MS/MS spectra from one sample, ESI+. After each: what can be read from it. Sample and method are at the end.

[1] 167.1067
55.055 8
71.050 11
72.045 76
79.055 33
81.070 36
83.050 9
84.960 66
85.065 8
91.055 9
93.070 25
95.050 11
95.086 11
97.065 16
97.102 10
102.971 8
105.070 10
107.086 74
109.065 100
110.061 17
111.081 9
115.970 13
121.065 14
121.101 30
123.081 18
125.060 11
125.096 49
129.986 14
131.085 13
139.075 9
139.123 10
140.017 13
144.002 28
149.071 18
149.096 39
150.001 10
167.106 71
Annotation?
The ion is C10H15O2+. Eluted at 116 s.
Peak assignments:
- m/z 55.055 C4H7+
- m/z 71.050 C4H7O+
- m/z 79.055 C6H7+
- m/z 81.070 C6H9+
- m/z 83.050 C5H7O+
- m/z 85.065 C5H9O+
- m/z 91.055 C7H7+
- m/z 93.070 C7H9+
- m/z 95.050 C6H7O+
- m/z 95.086 C7H11+
- m/z 97.065 C6H9O+
- m/z 97.102 C7H13+
- m/z 105.070 C8H9+
- m/z 107.086 C8H11+
- m/z 109.065 C7H9O+
- m/z 111.081 C7H11O+
- m/z 121.065 C8H9O+
- m/z 121.101 C9H13+
- m/z 123.081 C8H11O+
- m/z 125.060 C7H9O2+
- m/z 125.096 C8H13O+
- m/z 131.085 C10H11+
- m/z 139.075 C8H11O2+
- m/z 149.096 C10H13O+
- m/z 167.106 C10H15O2+ (precursor)

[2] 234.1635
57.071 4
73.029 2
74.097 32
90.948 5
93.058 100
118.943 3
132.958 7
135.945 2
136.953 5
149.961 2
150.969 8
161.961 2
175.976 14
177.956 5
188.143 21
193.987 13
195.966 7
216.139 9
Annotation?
Not annotated. Eluted at 113 s.

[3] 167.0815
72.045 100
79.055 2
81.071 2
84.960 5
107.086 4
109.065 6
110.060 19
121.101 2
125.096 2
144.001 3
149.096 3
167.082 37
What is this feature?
Likely formula C8H10N2O2 ([M+H]+, ion C8H11N2O2+). Eluted at 112 s.
Ranked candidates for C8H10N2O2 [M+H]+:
- pyridin-3-yl N,N-dimethylcarbamate, CN(C)C(=O)Oc1cccnc1: 10%
- something else: 90%
Peak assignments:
- m/z 72.045 C3H6NO+
- m/z 109.065 C7H9O+
- m/z 110.060 C6H8NO+
- m/z 167.082 C8H11N2O2+ (precursor)

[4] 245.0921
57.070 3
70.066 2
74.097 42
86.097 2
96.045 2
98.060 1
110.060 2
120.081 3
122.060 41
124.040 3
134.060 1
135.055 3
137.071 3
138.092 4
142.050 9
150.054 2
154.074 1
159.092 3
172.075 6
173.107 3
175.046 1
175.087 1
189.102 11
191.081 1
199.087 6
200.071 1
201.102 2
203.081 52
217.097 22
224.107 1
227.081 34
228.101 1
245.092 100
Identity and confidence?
The ion is C13H13N2O3+. Eluted at 112 s.
Peak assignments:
- m/z 120.081 C8H10N+
- m/z 122.060 C7H8NO+
- m/z 124.040 C6H6NO2+
- m/z 135.055 C7H7N2O+
- m/z 137.071 C7H9N2O+
- m/z 142.050 C6H8NO3+
- m/z 159.092 C10H11N2+
- m/z 172.075 C11H10NO+
- m/z 173.107 C11H13N2+
- m/z 189.102 C11H13N2O+
- m/z 199.087 C12H11N2O+
- m/z 201.102 C12H13N2O+
- m/z 203.081 C11H11N2O2+
- m/z 217.097 C12H13N2O2+
- m/z 227.081 C13H11N2O2+
- m/z 245.092 C13H13N2O3+ (precursor)

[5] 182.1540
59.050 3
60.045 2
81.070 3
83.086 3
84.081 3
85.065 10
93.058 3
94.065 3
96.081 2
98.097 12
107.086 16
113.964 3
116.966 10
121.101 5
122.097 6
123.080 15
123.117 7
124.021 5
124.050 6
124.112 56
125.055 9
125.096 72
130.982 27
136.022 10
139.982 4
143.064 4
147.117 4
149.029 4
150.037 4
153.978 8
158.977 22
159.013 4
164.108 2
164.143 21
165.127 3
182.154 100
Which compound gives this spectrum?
The ion is C11H20NO+. Possibly formed in the source. Eluted at 114 s.
Peak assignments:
- m/z 83.086 C6H11+
- m/z 84.081 C5H10N+
- m/z 85.065 C5H9O+
- m/z 98.097 C6H12N+
- m/z 107.086 C8H11+
- m/z 121.101 C9H13+
- m/z 122.097 C8H12N+
- m/z 123.080 C8H11O+
- m/z 123.117 C9H15+
- m/z 124.112 C8H14N+
- m/z 125.096 C8H13O+
- m/z 147.117 C11H15+
- m/z 164.143 C11H18N+
- m/z 182.154 C11H20NO+ (precursor)

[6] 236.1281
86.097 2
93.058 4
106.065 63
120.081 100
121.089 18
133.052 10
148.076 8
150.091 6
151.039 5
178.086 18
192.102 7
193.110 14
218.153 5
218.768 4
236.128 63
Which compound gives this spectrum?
Likely formula C13H17NO3 ([M+H]+, ion C13H18NO3+). Eluted at 115 s.
Peak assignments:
- m/z 106.065 C7H8N+
- m/z 120.081 C8H10N+
- m/z 121.089 C8H11N+•
- m/z 148.076 C9H10NO+
- m/z 150.091 C9H12NO+
- m/z 151.039 C8H7O3+
- m/z 178.086 C10H12NO2+
- m/z 192.102 C11H14NO2+
- m/z 193.110 C11H15NO2+•
- m/z 236.128 C13H18NO3+ (precursor)

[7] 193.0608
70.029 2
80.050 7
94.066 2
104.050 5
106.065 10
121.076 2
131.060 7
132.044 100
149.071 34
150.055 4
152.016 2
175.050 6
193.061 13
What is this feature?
The ion is C9H9N2O3+. Eluted at 115 s.
Peak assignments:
- m/z 80.050 C5H6N+
- m/z 104.050 C7H6N+
- m/z 106.065 C7H8N+
- m/z 131.060 C8H7N2+
- m/z 132.044 C8H6NO+
- m/z 149.071 C8H9N2O+
- m/z 175.050 C9H7N2O2+
- m/z 193.061 C9H9N2O3+ (precursor)

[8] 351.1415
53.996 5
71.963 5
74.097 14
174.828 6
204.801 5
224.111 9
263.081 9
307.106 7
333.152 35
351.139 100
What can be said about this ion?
No confident match or formula. Eluted at 115 s.

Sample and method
Instrument: Q Exactive HF
Preparation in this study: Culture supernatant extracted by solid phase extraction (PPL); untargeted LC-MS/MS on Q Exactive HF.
Sample: material: culture supernatant; extract: solid phase extraction (PPL)
Dataset: Iron Oxidizing Bacteria Exo-Metabolomics
Repository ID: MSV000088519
